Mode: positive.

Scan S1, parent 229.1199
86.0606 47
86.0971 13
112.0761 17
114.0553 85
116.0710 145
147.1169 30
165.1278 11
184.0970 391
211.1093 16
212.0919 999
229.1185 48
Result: Ion C10H17N2O4+, likely [M+H]+ of C10H16N2O4; structure open. Retention time: 1.0 min.
Ranked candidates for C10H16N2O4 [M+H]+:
NC(=O)CCCC(=O)N1CCCC1C(=O)O (in silico) 0.21
not listed 0.79
Peak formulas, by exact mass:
m/z 86.0606 C4H8NO+
m/z 114.0553 C5H8NO2+
m/z 116.0710 C5H10NO2+
m/z 184.0970 C9H14NO3+ (CH3NO lost)
m/z 212.0919 C10H14NO4+ (NH3 lost)
m/z 229.1185 precursor

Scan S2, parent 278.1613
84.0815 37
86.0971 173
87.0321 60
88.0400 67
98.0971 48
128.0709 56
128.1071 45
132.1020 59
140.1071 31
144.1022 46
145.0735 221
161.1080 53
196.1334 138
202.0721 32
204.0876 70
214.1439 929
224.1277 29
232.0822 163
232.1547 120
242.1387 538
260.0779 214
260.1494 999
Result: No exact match. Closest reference: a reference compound, CC(C)CC(NC(C=O)C(O)C(O)C(O)CO)C(=O)O ([M+H]+ 294.1547), shifted by -15.9949 (-O). That gives C12H23NO6 ([M+H]+). Treat the relationship as a lead only. Retention time: 1.0 min.
Peak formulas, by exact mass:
m/z 86.0971 C5H12N+
m/z 128.0709 C6H10NO2+
m/z 128.1071 C7H14NO+
m/z 132.1020 C6H14NO2+
m/z 140.1071 C8H14NO+
m/z 196.1334 C11H18NO2+ (CH6O4 lost)
m/z 204.0876 C8H14NO5+ (C4H10O lost)
m/z 214.1439 C11H20NO3+ (CH2O2 + H2O lost)
m/z 224.1277 C12H18NO3+ (3 H2O lost)
m/z 232.1547 C11H22NO4+ (CH2O2 lost)
m/z 242.1387 C12H20NO4+ (2 H2O lost)
m/z 260.1494 C12H22NO5+ (H2O lost)

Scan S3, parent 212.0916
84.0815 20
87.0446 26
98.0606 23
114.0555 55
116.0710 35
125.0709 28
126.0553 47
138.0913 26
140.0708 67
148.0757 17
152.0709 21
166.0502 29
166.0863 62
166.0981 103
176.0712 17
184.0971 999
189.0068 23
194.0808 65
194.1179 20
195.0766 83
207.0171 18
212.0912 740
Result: Ion formula C10H14NO4+; adduct and structure open. Retention time: 1.0 min.
Peak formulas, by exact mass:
m/z 114.0555 C5H8NO2+ (C5H6O2 lost)
m/z 126.0553 C6H8NO2+ (C4H6O2 lost)
m/z 140.0708 C7H10NO2+ (C3H4O2 lost)
m/z 166.0863 C9H12NO2+ (CH2O2 lost)
m/z 184.0971 C9H14NO3+ (CO lost)
m/z 194.0808 C10H12NO3+ (H2O lost)
m/z 212.0912 precursor

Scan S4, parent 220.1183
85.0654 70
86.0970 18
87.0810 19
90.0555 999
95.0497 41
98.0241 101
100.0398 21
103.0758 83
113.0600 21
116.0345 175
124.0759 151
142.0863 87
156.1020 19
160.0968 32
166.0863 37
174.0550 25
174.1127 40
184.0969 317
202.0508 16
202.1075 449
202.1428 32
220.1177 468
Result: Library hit: pantothenic acid; C9H17NO5; [M+H]+; CC(C)(CO)C(O)C(=O)NCCC(=O)O. Retention time: 1.1 min.
Peak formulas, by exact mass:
m/z 85.0654 C5H9O+
m/z 86.0970 C5H12N+
m/z 87.0810 C5H11O+
m/z 90.0555 C3H8NO2+
m/z 95.0497 C6H7O+
m/z 98.0241 C4H4NO2+
m/z 100.0398 C4H6NO2+
m/z 103.0758 C5H11O2+ (piece *C(O)C(C)(C)CO)
m/z 113.0600 C6H9O2+
m/z 116.0345 C4H6NO3+ (piece *C(=O)NCCC(=O)O)
m/z 124.0759 C7H10NO+ (C2H8O4 lost)
m/z 142.0863 C7H12NO2+ (C2H6O3 lost)
m/z 156.1020 C8H14NO2+ (CH2O2 + H2O lost)
m/z 160.0968 C7H14NO3+ (piece *CNC(=O)C(O)C(C)(C)CO)
m/z 166.0863 C9H12NO2+ (3 H2O lost)
m/z 174.1127 C8H16NO3+ (CH2O2 lost)
m/z 184.0969 C9H14NO3+ (2 H2O lost)
m/z 202.1075 C9H16NO4+ (H2O lost)
m/z 220.1177 precursor

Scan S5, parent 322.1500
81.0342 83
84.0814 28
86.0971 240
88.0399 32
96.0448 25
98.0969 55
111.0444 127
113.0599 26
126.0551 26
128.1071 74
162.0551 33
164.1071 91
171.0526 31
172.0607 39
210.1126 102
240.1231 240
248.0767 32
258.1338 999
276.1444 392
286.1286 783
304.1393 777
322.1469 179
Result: Level 3: related to the [M+H]+ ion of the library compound, CC(C)(C)C(N)C(=O)OCC(=O)C(O)C(O)C(O)CO, with +CO (+27.9949 Da). So [M+H]+ of C13H23NO8. The link is tentative. Retention time: 1.1 min.
Peak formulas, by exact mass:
m/z 84.0814 C5H10N+
m/z 86.0971 C5H12N+
m/z 98.0969 C6H12N+
m/z 128.1071 C7H14NO+
m/z 164.1071 C10H14NO+
m/z 210.1126 C11H16NO3+
m/z 240.1231 C12H18NO4+ (CH6O4 lost)
m/z 258.1338 C12H20NO5+ (CH2O2 + H2O lost)
m/z 276.1444 C12H22NO6+ (CH2O2 lost)
m/z 286.1286 C13H20NO6+ (2 H2O lost)
m/z 304.1393 C13H22NO7+ (H2O lost)
m/z 322.1469 precursor

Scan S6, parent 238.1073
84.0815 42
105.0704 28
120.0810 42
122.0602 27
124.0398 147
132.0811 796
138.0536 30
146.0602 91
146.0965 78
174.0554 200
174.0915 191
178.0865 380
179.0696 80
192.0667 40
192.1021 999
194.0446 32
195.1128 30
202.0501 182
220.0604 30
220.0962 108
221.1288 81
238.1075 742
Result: Ion C12H16NO4+, likely [M+H]+ of C12H15NO4; structure open. Retention time: 1.1 min.
Peak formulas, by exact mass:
m/z 84.0815 C5H10N+
m/z 120.0810 C8H10N+
m/z 124.0398 C6H6NO2+
m/z 132.0811 C9H10N+
m/z 146.0602 C9H8NO+ (C3H8O3 lost)
m/z 146.0965 C10H12N+ (C2H4O4 lost)
m/z 174.0554 C10H8NO2+ (C2H8O2 lost)
m/z 174.0915 C11H12NO+ (CH2O2 + H2O lost)
m/z 178.0865 C10H12NO2+ (C2H4O2 lost)
m/z 192.0667 C10H10NO3+ (C2H6O lost)
m/z 192.1021 C11H14NO2+ (CH2O2 lost)
m/z 220.0962 C12H14NO3+ (H2O lost)
m/z 238.1075 precursor

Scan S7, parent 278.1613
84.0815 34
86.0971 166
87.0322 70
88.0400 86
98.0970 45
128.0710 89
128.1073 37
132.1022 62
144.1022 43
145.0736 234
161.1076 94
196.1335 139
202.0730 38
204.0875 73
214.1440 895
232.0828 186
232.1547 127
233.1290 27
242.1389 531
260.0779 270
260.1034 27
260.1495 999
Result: Ion C12H24NO6+, likely [M+H]+ of C12H23NO6; structure open. Retention time: 1.1 min.
Peak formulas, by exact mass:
m/z 86.0971 C5H12N+
m/z 88.0400 C3H6NO2+
m/z 98.0970 C6H12N+
m/z 128.0710 C6H10NO2+
m/z 132.1022 C6H14NO2+
m/z 144.1022 C7H14NO2+
m/z 196.1335 C11H18NO2+ (CH6O4 lost)
m/z 204.0875 C8H14NO5+ (C4H10O lost)
m/z 214.1440 C11H20NO3+ (CH2O2 + H2O lost)
m/z 232.1547 C11H22NO4+ (CH2O2 lost)
m/z 242.1389 C12H20NO4+ (2 H2O lost)
m/z 260.1495 C12H22NO5+ (H2O lost)

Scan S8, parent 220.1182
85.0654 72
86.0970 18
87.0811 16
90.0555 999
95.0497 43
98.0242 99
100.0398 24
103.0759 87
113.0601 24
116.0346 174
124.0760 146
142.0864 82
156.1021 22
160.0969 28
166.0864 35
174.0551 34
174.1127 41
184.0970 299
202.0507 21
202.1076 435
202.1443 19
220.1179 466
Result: Putatively pantothenic acid (C9H17NO5, [M+H]+): CC(C)(CO)C(O)C(=O)NCCC(=O)O. Retention time: 1.1 min.
Peak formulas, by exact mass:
m/z 85.0654 C5H9O+
m/z 86.0970 C5H12N+
m/z 87.0811 C5H11O+
m/z 90.0555 C3H8NO2+
m/z 95.0497 C6H7O+
m/z 98.0242 C4H4NO2+
m/z 100.0398 C4H6NO2+
m/z 103.0759 C5H11O2+ (piece *C(O)C(C)(C)CO)
m/z 113.0601 C6H9O2+
m/z 116.0346 C4H6NO3+ (piece *C(=O)NCCC(=O)O)
m/z 124.0760 C7H10NO+ (C2H8O4 lost)
m/z 142.0864 C7H12NO2+ (C2H6O3 lost)
m/z 156.1021 C8H14NO2+ (CH2O2 + H2O lost)
m/z 160.0969 C7H14NO3+ (piece *CNC(=O)C(O)C(C)(C)CO)
m/z 166.0864 C9H12NO2+ (3 H2O lost)
m/z 174.1127 C8H16NO3+ (CH2O2 lost)
m/z 184.0970 C9H14NO3+ (2 H2O lost)
m/z 202.1076 C9H16NO4+ (H2O lost)
m/z 220.1179 precursor

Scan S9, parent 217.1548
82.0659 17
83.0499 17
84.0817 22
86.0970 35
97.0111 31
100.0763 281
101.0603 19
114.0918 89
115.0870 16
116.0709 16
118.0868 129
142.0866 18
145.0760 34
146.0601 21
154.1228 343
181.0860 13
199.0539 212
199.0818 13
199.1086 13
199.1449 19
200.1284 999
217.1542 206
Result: Ion C10H21N2O3+, likely [M+H]+ of C10H20N2O3; structure open. Retention time: 1.1 min.
Ranked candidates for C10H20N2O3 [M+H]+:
2-(5-aminopentanoylamino)-3-methylbutanoic acid, CC(C)C(NC(=O)CCCCN)C(=O)O 0.15
not listed 0.85
Peak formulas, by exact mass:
m/z 100.0763 C5H10NO+
m/z 114.0918 C6H12NO+
m/z 118.0868 C5H12NO2+ (C5H9NO lost)
m/z 154.1228 C9H16NO+ (CH5NO2 lost)
m/z 200.1284 C10H18NO3+ (NH3 lost)
m/z 217.1542 precursor

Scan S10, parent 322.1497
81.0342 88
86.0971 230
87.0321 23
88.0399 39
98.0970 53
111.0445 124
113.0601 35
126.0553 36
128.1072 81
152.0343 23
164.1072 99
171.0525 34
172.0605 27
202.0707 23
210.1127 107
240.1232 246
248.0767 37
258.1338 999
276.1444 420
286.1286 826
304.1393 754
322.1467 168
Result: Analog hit: a known compound | CC(C)(C)C(N)C(=O)OCC(=O)C(O)C(O)C(O)CO | [M+H]+ | delta +27.9949 | +CO. Likely C13H23NO8, observed as [M+H]+. The link is tentative. Retention time: 1.2 min.
Peak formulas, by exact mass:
m/z 86.0971 C5H12N+
m/z 98.0970 C6H12N+
m/z 128.1072 C7H14NO+
m/z 164.1072 C10H14NO+
m/z 210.1127 C11H16NO3+
m/z 240.1232 C12H18NO4+ (CH6O4 lost)
m/z 258.1338 C12H20NO5+ (CH2O2 + H2O lost)
m/z 276.1444 C12H22NO6+ (CH2O2 lost)
m/z 286.1286 C13H20NO6+ (2 H2O lost)
m/z 304.1393 C13H22NO7+ (H2O lost)
m/z 322.1467 precursor

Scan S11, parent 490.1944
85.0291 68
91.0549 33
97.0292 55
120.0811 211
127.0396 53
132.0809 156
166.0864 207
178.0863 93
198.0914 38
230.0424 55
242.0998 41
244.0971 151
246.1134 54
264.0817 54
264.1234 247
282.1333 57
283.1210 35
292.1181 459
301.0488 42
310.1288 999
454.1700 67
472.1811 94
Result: Ion C21H32NO12+, likely [M+H]+ of C21H31NO12; structure open. Retention time: 1.2 min.
Ranked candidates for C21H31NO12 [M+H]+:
O=C(O)C(Cc1ccccc1)NCC1(O)OCC(O)C(OC2OC(CO)C(O)C(O)C2O)C1O 0.19
O=C(O)C(Cc1ccccc1)NCC1(O)OC(CO)C(OC2OC(CO)C(O)C(O)C2O)C1O (in silico) 0.05
not listed 0.76
Peak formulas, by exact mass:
m/z 85.0291 C4H5O2+
m/z 97.0292 C5H5O2+
m/z 120.0811 C8H10N+
m/z 127.0396 C6H7O3+
m/z 132.0809 C9H10N+
m/z 166.0864 C9H12NO2+
m/z 178.0863 C10H12NO2+
m/z 244.0971 C14H14NO3+
m/z 246.1134 C14H16NO3+
m/z 264.1234 C14H18NO4+
m/z 282.1333 C14H20NO5+
m/z 292.1181 C15H18NO5+
m/z 310.1288 C15H20NO6+
m/z 454.1700 C21H28NO10+ (2 H2O lost)
m/z 472.1811 C21H30NO11+ (H2O lost)

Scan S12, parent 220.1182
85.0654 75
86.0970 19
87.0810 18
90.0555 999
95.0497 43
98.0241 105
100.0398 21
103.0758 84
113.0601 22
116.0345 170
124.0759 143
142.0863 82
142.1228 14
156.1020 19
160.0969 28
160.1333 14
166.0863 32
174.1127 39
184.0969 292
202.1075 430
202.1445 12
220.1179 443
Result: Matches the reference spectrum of pantothenic acid. Formula C9H17NO5, ion [M+H]+, structure CC(C)(CO)C(O)C(=O)NCCC(=O)O. Retention time: 1.2 min.
Peak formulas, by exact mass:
m/z 85.0654 C5H9O+
m/z 86.0970 C5H12N+
m/z 87.0810 C5H11O+
m/z 90.0555 C3H8NO2+
m/z 95.0497 C6H7O+
m/z 98.0241 C4H4NO2+
m/z 100.0398 C4H6NO2+
m/z 103.0758 C5H11O2+ (piece *C(O)C(C)(C)CO)
m/z 113.0601 C6H9O2+
m/z 116.0345 C4H6NO3+ (piece *C(=O)NCCC(=O)O)
m/z 124.0759 C7H10NO+ (C2H8O4 lost)
m/z 142.0863 C7H12NO2+ (C2H6O3 lost)
m/z 156.1020 C8H14NO2+ (CH2O2 + H2O lost)
m/z 160.0969 C7H14NO3+ (piece *CNC(=O)C(O)C(C)(C)CO)
m/z 166.0863 C9H12NO2+ (3 H2O lost)
m/z 174.1127 C8H16NO3+ (CH2O2 lost)
m/z 184.0969 C9H14NO3+ (2 H2O lost)
m/z 202.1075 C9H16NO4+ (H2O lost)
m/z 220.1179 precursor

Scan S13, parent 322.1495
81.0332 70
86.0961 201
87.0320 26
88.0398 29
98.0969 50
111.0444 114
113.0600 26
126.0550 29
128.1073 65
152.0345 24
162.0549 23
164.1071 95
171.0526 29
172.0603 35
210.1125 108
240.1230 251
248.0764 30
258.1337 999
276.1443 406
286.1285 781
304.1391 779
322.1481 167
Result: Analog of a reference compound (CC(C)(C)C(N)C(=O)OCC(=O)C(O)C(O)C(O)CO); mass difference +27.9949, +CO. Ion C13H24NO8+, neutral C13H23NO8. Treat the relationship as a lead only. Retention time: 1.3 min.
Peak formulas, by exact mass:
m/z 86.0961 C5H12N+
m/z 98.0969 C6H12N+
m/z 128.1073 C7H14NO+
m/z 164.1071 C10H14NO+
m/z 210.1125 C11H16NO3+
m/z 240.1230 C12H18NO4+ (CH6O4 lost)
m/z 258.1337 C12H20NO5+ (CH2O2 + H2O lost)
m/z 276.1443 C12H22NO6+ (CH2O2 lost)
m/z 286.1285 C13H20NO6+ (2 H2O lost)
m/z 304.1391 C13H22NO7+ (H2O lost)
m/z 322.1481 precursor

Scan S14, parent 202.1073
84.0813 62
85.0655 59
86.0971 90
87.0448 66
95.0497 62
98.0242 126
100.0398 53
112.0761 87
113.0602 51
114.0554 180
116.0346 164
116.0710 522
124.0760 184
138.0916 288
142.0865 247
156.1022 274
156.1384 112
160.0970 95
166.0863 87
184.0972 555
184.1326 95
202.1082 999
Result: Ion formula C9H16NO4+; adduct and structure open. Retention time: 1.3 min.
Peak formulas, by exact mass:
m/z 84.0813 C5H10N+
m/z 85.0655 C5H9O+
m/z 86.0971 C5H12N+
m/z 87.0448 C4H7O2+
m/z 95.0497 C6H7O+
m/z 98.0242 C4H4NO2+
m/z 100.0398 C4H6NO2+
m/z 112.0761 C6H10NO+ (C3H6O3 lost)
m/z 113.0602 C6H9O2+ (C3H7NO2 lost)
m/z 114.0554 C5H8NO2+ (C4H8O2 lost)
m/z 116.0346 C4H6NO3+ (C5H10O lost)
m/z 116.0710 C5H10NO2+ (C4H6O2 lost)
m/z 124.0760 C7H10NO+ (C2H6O3 lost)
m/z 138.0916 C8H12NO+ (CH2O2 + H2O lost)
m/z 142.0865 C7H12NO2+ (C2H4O2 lost)
m/z 156.1022 C8H14NO2+ (CH2O2 lost)
m/z 160.0970 C7H14NO3+ (C2H2O lost)
m/z 166.0863 C9H12NO2+ (2 H2O lost)
m/z 184.0972 C9H14NO3+ (H2O lost)
m/z 202.1082 precursor

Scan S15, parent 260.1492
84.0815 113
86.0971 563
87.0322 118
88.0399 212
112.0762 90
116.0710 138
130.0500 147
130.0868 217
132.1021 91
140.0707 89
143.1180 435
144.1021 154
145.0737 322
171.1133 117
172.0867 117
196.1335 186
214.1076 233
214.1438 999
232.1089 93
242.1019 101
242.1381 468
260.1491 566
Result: Ion formula probably C12H22NO5+. Retention time: 1.3 min.
Peak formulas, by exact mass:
m/z 84.0815 C5H10N+
m/z 86.0971 C5H12N+
m/z 88.0399 C3H6NO2+
m/z 112.0762 C6H10NO+
m/z 116.0710 C5H10NO2+
m/z 130.0500 C5H8NO3+
m/z 130.0868 C6H12NO2+
m/z 132.1021 C6H14NO2+
m/z 140.0707 C7H10NO2+
m/z 144.1021 C7H14NO2+
m/z 196.1335 C11H18NO2+ (CH2O2 + H2O lost)
m/z 214.1076 C10H16NO4+ (C2H6O lost)
m/z 214.1438 C11H20NO3+ (CH2O2 lost)
m/z 242.1381 C12H20NO4+ (H2O lost)
m/z 260.1491 precursor

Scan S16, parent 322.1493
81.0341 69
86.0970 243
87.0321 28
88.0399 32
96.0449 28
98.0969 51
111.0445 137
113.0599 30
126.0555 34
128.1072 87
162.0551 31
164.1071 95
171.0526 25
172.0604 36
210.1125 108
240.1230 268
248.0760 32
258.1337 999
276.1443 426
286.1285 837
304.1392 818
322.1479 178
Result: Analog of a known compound (CC(C)(C)C(N)C(=O)OCC(=O)C(O)C(O)C(O)CO); mass difference +27.9949, +CO. Formula C13H23NO8, [M+H]+. The scaffold is a hypothesis. Retention time: 1.4 min.
Peak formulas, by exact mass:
m/z 86.0970 C5H12N+
m/z 98.0969 C6H12N+
m/z 128.1072 C7H14NO+
m/z 164.1071 C10H14NO+
m/z 210.1125 C11H16NO3+
m/z 240.1230 C12H18NO4+ (CH6O4 lost)
m/z 258.1337 C12H20NO5+ (CH2O2 + H2O lost)
m/z 276.1443 C12H22NO6+ (CH2O2 lost)
m/z 286.1285 C13H20NO6+ (2 H2O lost)
m/z 304.1392 C13H22NO7+ (H2O lost)
m/z 322.1479 precursor

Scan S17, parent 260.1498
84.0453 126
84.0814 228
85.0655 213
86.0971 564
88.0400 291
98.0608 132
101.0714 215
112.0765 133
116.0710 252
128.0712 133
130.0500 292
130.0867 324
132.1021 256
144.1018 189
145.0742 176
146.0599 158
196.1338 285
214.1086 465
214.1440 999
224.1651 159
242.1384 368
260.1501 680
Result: Ion formula probably C12H22NO5+. Retention time: 1.4 min.
Peak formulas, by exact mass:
m/z 84.0453 C4H6NO+
m/z 84.0814 C5H10N+
m/z 85.0655 C5H9O+
m/z 86.0971 C5H12N+
m/z 88.0400 C3H6NO2+
m/z 98.0608 C5H8NO+
m/z 112.0765 C6H10NO+
m/z 116.0710 C5H10NO2+
m/z 128.0712 C6H10NO2+
m/z 130.0500 C5H8NO3+
m/z 130.0867 C6H12NO2+
m/z 132.1021 C6H14NO2+
m/z 144.1018 C7H14NO2+
m/z 146.0599 C9H8NO+
m/z 196.1338 C11H18NO2+ (CH2O2 + H2O lost)
m/z 214.1086 C10H16NO4+ (C2H6O lost)
m/z 214.1440 C11H20NO3+ (CH2O2 lost)
m/z 242.1384 C12H20NO4+ (H2O lost)
m/z 260.1501 precursor

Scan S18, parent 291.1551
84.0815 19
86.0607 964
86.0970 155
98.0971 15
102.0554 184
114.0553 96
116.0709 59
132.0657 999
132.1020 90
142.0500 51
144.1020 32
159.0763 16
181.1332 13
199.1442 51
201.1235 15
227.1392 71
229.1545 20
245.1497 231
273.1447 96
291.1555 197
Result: Ion C12H23N2O6+, likely [M+H]+ of C12H22N2O6; structure open. Retention time: 1.4 min.
Ranked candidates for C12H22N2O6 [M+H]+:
CCC(C)C(NC(=O)CNC(C(=O)O)C(C)O)C(=O)O (in silico) 0.07
CC(C)CC(NC(=O)CNC(C(=O)O)C(C)O)C(=O)O (in silico) 0.06
not listed 0.87
Peak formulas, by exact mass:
m/z 86.0607 C4H8NO+
m/z 86.0970 C5H12N+
m/z 102.0554 C4H8NO2+
m/z 114.0553 C5H8NO2+
m/z 116.0709 C5H10NO2+
m/z 132.0657 C5H10NO3+
m/z 132.1020 C6H14NO2+
m/z 142.0500 C6H8NO3+
m/z 199.1442 C10H19N2O2+ (C2H4O4 lost)
m/z 227.1392 C11H19N2O3+ (CH2O2 + H2O lost)
m/z 245.1497 C11H21N2O4+ (CH2O2 lost)
m/z 273.1447 C12H21N2O5+ (H2O lost)
m/z 291.1555 precursor

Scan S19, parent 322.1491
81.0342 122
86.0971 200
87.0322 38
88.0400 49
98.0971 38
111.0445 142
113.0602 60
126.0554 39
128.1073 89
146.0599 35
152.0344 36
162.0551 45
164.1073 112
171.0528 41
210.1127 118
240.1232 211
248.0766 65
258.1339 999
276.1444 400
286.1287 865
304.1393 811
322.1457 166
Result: Ion C13H24NO8+, likely [M+H]+ of C13H23NO8; structure open. Class: Carboxylic acids and derivatives. Retention time: 1.4 min.
Peak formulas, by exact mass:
m/z 81.0342 C5H5O+
m/z 86.0971 C5H12N+
m/z 88.0400 C3H6NO2+
m/z 111.0445 C6H7O2+
m/z 113.0602 C6H9O2+
m/z 128.1073 C7H14NO+
m/z 162.0551 C9H8NO2+
m/z 164.1073 C10H14NO+
m/z 210.1127 C11H16NO3+
m/z 240.1232 C12H18NO4+ (CH6O4 lost)
m/z 248.0766 C9H14NO7+ (C4H10O lost)
m/z 258.1339 C12H20NO5+ (CH2O2 + H2O lost)
m/z 276.1444 C12H22NO6+ (CH2O2 lost)
m/z 286.1287 C13H20NO6+ (2 H2O lost)
m/z 304.1393 C13H22NO7+ (H2O lost)

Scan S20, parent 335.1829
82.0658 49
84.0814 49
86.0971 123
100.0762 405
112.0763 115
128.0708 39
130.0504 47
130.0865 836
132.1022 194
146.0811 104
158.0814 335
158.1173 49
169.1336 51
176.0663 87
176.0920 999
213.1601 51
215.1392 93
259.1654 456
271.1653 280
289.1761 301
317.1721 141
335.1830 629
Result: Ion C14H27N2O7+, likely [M+H]+ of C14H26N2O7; structure open. Retention time: 1.5 min.
Peak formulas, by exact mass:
m/z 82.0658 C5H8N+
m/z 84.0814 C5H10N+
m/z 86.0971 C5H12N+
m/z 100.0762 C5H10NO+
m/z 112.0763 C6H10NO+
m/z 130.0504 C5H8NO3+
m/z 130.0865 C6H12NO2+
m/z 132.1022 C6H14NO2+
m/z 146.0811 C6H12NO3+
m/z 158.0814 C7H12NO3+
m/z 158.1173 C8H16NO2+
m/z 169.1336 C9H17N2O+
m/z 176.0920 C7H14NO4+
m/z 213.1601 C11H21N2O2+
m/z 215.1392 C10H19N2O3+
m/z 259.1654 C12H23N2O4+ (C2H4O3 lost)
m/z 271.1653 C13H23N2O4+ (CH2O2 + H2O lost)
m/z 289.1761 C13H25N2O5+ (CH2O2 lost)
m/z 317.1721 C14H25N2O6+ (H2O lost)
m/z 335.1830 precursor

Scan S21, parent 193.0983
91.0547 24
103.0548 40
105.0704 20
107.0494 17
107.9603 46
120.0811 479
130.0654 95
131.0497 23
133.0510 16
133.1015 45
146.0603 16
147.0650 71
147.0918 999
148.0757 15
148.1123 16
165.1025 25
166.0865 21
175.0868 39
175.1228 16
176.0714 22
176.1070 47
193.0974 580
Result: Ion formula C10H13N2O2+; adduct and structure open. Retention time: 1.5 min.
Ranked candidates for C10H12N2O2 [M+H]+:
2-(aminomethylideneamino)-3-phenylpropanoic acid, NC=NC(Cc1ccccc1)C(=O)O 0.11
not listed 0.89
Peak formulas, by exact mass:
m/z 120.0811 C8H10N+ (C2H3NO2 lost)
m/z 130.0654 C9H8N+ (CH5NO2 lost)
m/z 147.0918 C9H11N2+ (CH2O2 lost)
m/z 193.0974 precursor

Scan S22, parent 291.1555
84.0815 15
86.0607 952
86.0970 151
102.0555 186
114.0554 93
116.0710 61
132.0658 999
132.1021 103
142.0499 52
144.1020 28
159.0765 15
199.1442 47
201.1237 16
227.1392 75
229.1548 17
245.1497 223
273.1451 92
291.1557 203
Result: Ion C12H23N2O6+, likely [M+H]+ of C12H22N2O6; structure open. Retention time: 1.5 min.
Ranked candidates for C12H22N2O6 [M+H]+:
CCC(C)C(NC(=O)CNC(C(=O)O)C(C)O)C(=O)O (in silico) 0.07
CC(C)CC(NC(=O)CNC(C(=O)O)C(C)O)C(=O)O (in silico) 0.06
not listed 0.87
Peak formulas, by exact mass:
m/z 86.0607 C4H8NO+
m/z 86.0970 C5H12N+
m/z 102.0555 C4H8NO2+
m/z 114.0554 C5H8NO2+
m/z 116.0710 C5H10NO2+
m/z 132.0658 C5H10NO3+
m/z 132.1021 C6H14NO2+
m/z 142.0499 C6H8NO3+
m/z 199.1442 C10H19N2O2+ (C2H4O4 lost)
m/z 227.1392 C11H19N2O3+ (CH2O2 + H2O lost)
m/z 245.1497 C11H21N2O4+ (CH2O2 lost)
m/z 273.1451 C12H21N2O5+ (H2O lost)
m/z 291.1557 precursor

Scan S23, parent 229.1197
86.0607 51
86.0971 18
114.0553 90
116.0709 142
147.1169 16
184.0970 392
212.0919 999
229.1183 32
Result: Ion C10H17N2O4+, likely [M+H]+ of C10H16N2O4; structure open. Class: Carboxylic acids and derivatives. Retention time: 1.5 min.
Ranked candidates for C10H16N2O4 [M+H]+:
NC(=O)CCCC(=O)N1CCCC1C(=O)O (in silico) 0.21
not listed 0.79
Peak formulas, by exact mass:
m/z 86.0607 C4H8NO+
m/z 114.0553 C5H8NO2+
m/z 116.0709 C5H10NO2+
m/z 184.0970 C9H14NO3+ (CH3NO lost)
m/z 212.0919 C10H14NO4+ (NH3 lost)
m/z 229.1183 precursor

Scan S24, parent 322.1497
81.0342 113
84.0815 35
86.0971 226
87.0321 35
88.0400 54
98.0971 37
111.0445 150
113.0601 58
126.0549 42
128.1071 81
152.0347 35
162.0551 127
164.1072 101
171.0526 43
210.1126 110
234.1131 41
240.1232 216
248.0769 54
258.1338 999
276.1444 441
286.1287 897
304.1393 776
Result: Ion C13H24NO8+, likely [M+H]+ of C13H23NO8; structure open. Retention time: 1.5 min.
Peak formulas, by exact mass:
m/z 81.0342 C5H5O+
m/z 86.0971 C5H12N+
m/z 88.0400 C3H6NO2+
m/z 111.0445 C6H7O2+
m/z 113.0601 C6H9O2+
m/z 126.0549 C6H8NO2+
m/z 128.1071 C7H14NO+
m/z 162.0551 C9H8NO2+
m/z 164.1072 C10H14NO+
m/z 210.1126 C11H16NO3+
m/z 240.1232 C12H18NO4+ (CH6O4 lost)
m/z 248.0769 C9H14NO7+ (C4H10O lost)
m/z 258.1338 C12H20NO5+ (CH2O2 + H2O lost)
m/z 276.1444 C12H22NO6+ (CH2O2 lost)
m/z 286.1287 C13H20NO6+ (2 H2O lost)
m/z 304.1393 C13H22NO7+ (H2O lost)

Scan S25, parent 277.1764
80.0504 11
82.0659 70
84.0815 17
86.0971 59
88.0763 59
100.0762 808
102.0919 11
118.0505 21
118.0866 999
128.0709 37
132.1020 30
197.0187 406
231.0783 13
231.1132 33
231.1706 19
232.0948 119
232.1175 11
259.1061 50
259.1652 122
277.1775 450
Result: Ion C12H25N2O5+, likely [M+H]+ of C12H24N2O5; structure open. Class: Carboxylic acids and derivatives. Retention time: 1.5 min.
Peak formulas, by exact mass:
m/z 82.0659 C5H8N+
m/z 86.0971 C5H12N+
m/z 88.0763 C4H10NO+
m/z 100.0762 C5H10NO+
m/z 118.0866 C5H12NO2+
m/z 259.1652 C12H23N2O4+ (H2O lost)
m/z 277.1775 precursor

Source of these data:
Species: Mus musculus
Acquired on: Q Exactive
Preparation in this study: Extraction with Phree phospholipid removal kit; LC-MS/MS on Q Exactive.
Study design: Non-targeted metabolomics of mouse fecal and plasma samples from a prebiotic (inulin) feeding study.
Extract: Phree phospholipid removal kit
Material: feces
Treatment: inulin prebiotic
Project: Plasma and Fecal Samples
